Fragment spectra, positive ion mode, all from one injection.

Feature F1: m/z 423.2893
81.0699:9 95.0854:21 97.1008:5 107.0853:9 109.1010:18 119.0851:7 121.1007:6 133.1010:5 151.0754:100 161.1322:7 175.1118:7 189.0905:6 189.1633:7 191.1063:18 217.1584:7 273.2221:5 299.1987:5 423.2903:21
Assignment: Ion formula C28H39O3+; adduct and structure open. (p = 1.00). tR 7.5 min.
Fragment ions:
  423.2903 = C28H39O3+ precursor
  273.2221 = C19H29O+ (C9H10O2 lost)
  217.1584 = C15H21O+
  191.1063 = C12H15O2+
  189.1633 = C14H21+
  189.0905 = C12H13O2+
  175.1118 = C12H15O+
  161.1322 = C12H17+
  151.0754 = C9H11O2+
  133.1010 = C10H13+
  121.1007 = C9H13+
  119.0851 = C9H11+
  109.1010 = C8H13+
  107.0853 = C8H11+
  97.1008 = C7H13+
  95.0854 = C7H11+
  81.0699 = C6H9+

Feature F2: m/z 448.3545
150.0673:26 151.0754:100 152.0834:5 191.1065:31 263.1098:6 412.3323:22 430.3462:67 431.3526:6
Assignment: No confident match or formula. tR 7.5 min.

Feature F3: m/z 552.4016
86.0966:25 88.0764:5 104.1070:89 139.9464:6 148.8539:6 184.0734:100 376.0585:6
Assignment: lysophosphatidylcholine; LPC 20:0; C28H58NO7P; [M+H]+. tR 7.6 min.
Fragment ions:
  184.0734 = C5H15NO4P+
  104.1070 = C5H14NO+
  88.0764 = C4H10NO+
  86.0966 = C5H12N+

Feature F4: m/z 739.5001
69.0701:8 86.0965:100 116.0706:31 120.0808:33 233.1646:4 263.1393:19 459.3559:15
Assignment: Likely formula C42H66N4O7 ([M+H]+, ion C42H67N4O7+). Likely class: Carboxylic acids and derivatives. (p = 0.92). tR 7.6 min.
Fragment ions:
  263.1393 = C14H19N2O3+
  120.0808 = C8H10N+
  116.0706 = C5H10NO2+
  86.0965 = C5H12N+
  69.0701 = C5H9+
Possible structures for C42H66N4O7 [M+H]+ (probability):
  CCCCCC=CCC=CCCCCCCCC(=O)NC(C(=O)NC(C(=O)NC(Cc1ccccc1)C(=O)N1CCCC1C(=O)O)C(C)CC)C(C)O (in silico), p=18%
  none of these, p=82%

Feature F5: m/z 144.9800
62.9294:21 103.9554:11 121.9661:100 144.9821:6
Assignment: Unassigned. tR 7.7 min.

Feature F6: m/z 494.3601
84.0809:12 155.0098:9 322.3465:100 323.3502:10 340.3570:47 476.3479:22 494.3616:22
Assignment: C25H52NO6P, seen as [M+H]+: LPE O-20:1. Compound class: ether lysophosphatidylethanolamine. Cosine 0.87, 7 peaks. tR 7.7 min.
Fragment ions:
  494.3616 = C25H53NO6P+ precursor
  340.3570 = C22H46NO+ (C3H7O5P lost)
  322.3465 = C22H44N+ (C3H9O6P lost)
  155.0098 = C3H8O5P+

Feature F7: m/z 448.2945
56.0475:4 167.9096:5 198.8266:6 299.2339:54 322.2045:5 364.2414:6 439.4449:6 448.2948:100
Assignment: Unassigned. tR 7.7 min.

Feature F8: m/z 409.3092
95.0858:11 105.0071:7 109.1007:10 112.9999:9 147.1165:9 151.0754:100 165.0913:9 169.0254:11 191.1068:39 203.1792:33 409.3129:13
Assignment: Ion formula C28H41O2+; adduct and structure open. (p = 0.97). tR 7.7 min.
Fragment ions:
  409.3129 = C28H41O2+ precursor
  203.1792 = C15H23+
  191.1068 = C12H15O2+
  165.0913 = C10H13O2+
  151.0754 = C9H11O2+
  147.1165 = C11H15+
  109.1007 = C8H13+
  95.0858 = C7H11+

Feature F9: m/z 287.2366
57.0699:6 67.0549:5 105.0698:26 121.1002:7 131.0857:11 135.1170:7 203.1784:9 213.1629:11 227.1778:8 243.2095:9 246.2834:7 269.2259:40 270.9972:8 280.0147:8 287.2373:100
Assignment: Ion formula C20H31O+; adduct and structure open. (p = 1.00). tR 7.8 min.
Fragment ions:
  287.2373 = C20H31O+ precursor
  269.2259 = C20H29+ (H2O lost)
  213.1629 = C16H21+ (C4H10O lost)
  203.1784 = C15H23+ (C5H8O lost)
  135.1170 = C10H15+ (C10H16O lost)
  131.0857 = C10H11+ (C10H20O lost)
  121.1002 = C9H13+ (C11H18O lost)
  105.0698 = C8H9+ (C12H22O lost)
  67.0549 = C5H7+
  57.0699 = C4H9+

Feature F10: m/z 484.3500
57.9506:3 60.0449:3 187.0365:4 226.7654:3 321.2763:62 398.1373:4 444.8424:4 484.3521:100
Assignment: No annotation. tR 7.8 min.

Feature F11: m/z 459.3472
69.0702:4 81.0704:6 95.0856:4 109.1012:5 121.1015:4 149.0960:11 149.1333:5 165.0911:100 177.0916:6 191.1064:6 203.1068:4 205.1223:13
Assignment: Ion formula C29H47O4+; adduct and structure open. Likely class: Prenol lipids. (p = 1.00). tR 7.8 min.
Fragment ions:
  205.1223 = C13H17O2+
  203.1068 = C13H15O2+
  191.1064 = C12H15O2+
  177.0916 = C11H13O2+
  165.0911 = C10H13O2+
  149.1333 = C11H17+
  149.0960 = C10H13O+
  121.1015 = C9H13+
  109.1012 = C8H13+
  95.0856 = C7H11+
  81.0704 = C6H9+
  69.0702 = C5H9+

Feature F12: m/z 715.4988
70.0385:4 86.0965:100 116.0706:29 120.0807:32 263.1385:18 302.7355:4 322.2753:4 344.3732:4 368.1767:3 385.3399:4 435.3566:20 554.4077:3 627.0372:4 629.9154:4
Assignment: Likely formula C40H66N4O7 ([M+H]+, ion C40H67N4O7+). Likely class: Polypeptides. (p = 0.94). tR 7.9 min.
Fragment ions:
  435.3566 = C26H47N2O3+
  263.1385 = C14H19N2O3+
  120.0807 = C8H10N+
  116.0706 = C5H10NO2+
  86.0965 = C5H12N+

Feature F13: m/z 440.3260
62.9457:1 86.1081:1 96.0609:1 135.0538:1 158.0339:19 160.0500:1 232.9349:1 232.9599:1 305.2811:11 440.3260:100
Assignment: No annotation. tR 8.2 min.

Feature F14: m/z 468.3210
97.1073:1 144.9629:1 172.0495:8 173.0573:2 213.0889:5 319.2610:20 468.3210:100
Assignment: Unassigned. tR 8.2 min.

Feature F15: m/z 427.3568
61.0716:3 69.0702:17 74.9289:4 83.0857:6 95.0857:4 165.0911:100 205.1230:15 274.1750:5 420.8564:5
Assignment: Ion formula C29H47O2+; adduct and structure open. Likely class: Prenol lipids. (p = 0.99). tR 8.7 min.
Fragment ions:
  205.1230 = C13H17O2+
  165.0911 = C10H13O2+
  95.0857 = C7H11+
  83.0857 = C6H11+
  69.0702 = C5H9+

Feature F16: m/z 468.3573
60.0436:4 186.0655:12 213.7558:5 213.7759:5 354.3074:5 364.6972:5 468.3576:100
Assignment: Not annotated. tR 8.7 min.

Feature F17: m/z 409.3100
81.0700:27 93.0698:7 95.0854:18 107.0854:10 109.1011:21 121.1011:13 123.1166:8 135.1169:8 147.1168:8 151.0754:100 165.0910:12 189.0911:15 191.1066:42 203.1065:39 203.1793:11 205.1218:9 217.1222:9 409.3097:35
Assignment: Ion formula C28H41O2+; adduct and structure open. (p = 0.99). tR 9.1 min.
Fragment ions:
  409.3097 = C28H41O2+ precursor
  217.1222 = C14H17O2+ (C14H24 lost)
  205.1218 = C13H17O2+
  203.1793 = C15H23+
  203.1065 = C13H15O2+
  191.1066 = C12H15O2+
  189.0911 = C12H13O2+
  165.0910 = C10H13O2+
  151.0754 = C9H11O2+
  147.1168 = C11H15+
  135.1169 = C10H15+
  123.1166 = C9H15+
  121.1011 = C9H13+
  109.1011 = C8H13+
  107.0854 = C8H11+
  95.0854 = C7H11+
  93.0698 = C7H9+
  81.0700 = C6H9+
Possible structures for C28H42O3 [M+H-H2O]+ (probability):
  13'-Hydroxy-gamma-tocotrienol, CC(=CCCC(C)=CCCC(C)=CCCC1(C)CCc2cc(O)c(C)c(C)c2O1)CO, p=10%
  none of these, p=90%

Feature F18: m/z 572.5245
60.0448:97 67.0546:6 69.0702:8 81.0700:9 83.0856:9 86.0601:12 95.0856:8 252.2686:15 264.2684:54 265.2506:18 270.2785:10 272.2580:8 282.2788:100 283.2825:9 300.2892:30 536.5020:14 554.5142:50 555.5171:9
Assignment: Likely formula C34H69NO5 ([M+H]+, ion C34H70NO5+). Likely class: Sphingolipids. (p = 0.99). tR 9.2 min.
Fragment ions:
  554.5142 = C34H68NO4+ (H2O lost)
  536.5020 = C34H66NO3+ (2 H2O lost)
  300.2892 = C18H38NO2+
  282.2788 = C18H36NO+
  272.2580 = C16H34NO2+
  270.2785 = C17H36NO+
  264.2684 = C18H34N+
  252.2686 = C17H34N+
  95.0856 = C7H11+
  86.0601 = C4H8NO+
  83.0856 = C6H11+
  81.0700 = C6H9+
  69.0702 = C5H9+
  67.0546 = C5H7+
  60.0448 = C2H6NO+

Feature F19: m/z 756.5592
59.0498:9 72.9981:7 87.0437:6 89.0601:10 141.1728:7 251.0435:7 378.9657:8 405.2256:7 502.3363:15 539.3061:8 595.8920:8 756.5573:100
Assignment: [M+Na]+ of HexCer 34:0;O4, C40H79NO10. This ion alone may not settle the call. (p = 0.92). tR 9.2 min.
Fragment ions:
  756.5573 = C40H79NNaO10+ precursor
  87.0437 = C4H7O2+
  59.0498 = C3H7O+

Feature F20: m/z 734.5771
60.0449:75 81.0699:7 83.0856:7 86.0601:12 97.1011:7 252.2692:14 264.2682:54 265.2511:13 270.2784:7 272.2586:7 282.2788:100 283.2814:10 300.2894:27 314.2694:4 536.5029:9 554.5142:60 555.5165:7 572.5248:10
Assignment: Likely formula C40H79NO10 ([M+H]+, ion C40H80NO10+). (p = 0.99). tR 9.2 min.
Fragment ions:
  572.5248 = C34H70NO5+ (C6H10O5 lost)
  554.5142 = C34H68NO4+ (C6H12O6 lost)
  536.5029 = C34H66NO3+ (C6H14O7 lost)
  300.2894 = C18H38NO2+
  282.2788 = C18H36NO+
  272.2586 = C16H34NO2+
  270.2784 = C17H36NO+
  264.2682 = C18H34N+
  252.2692 = C17H34N+
  97.1011 = C7H13+
  86.0601 = C4H8NO+
  83.0856 = C6H11+
  81.0699 = C6H9+
  60.0449 = C2H6NO+

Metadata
Species: Homo sapiens
Instrument: Q Exactive
Preparation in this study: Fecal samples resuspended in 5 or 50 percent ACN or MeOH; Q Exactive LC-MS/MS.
Extract: 5% methanol
Material: feces
Data set: Fecal characterization test dataset
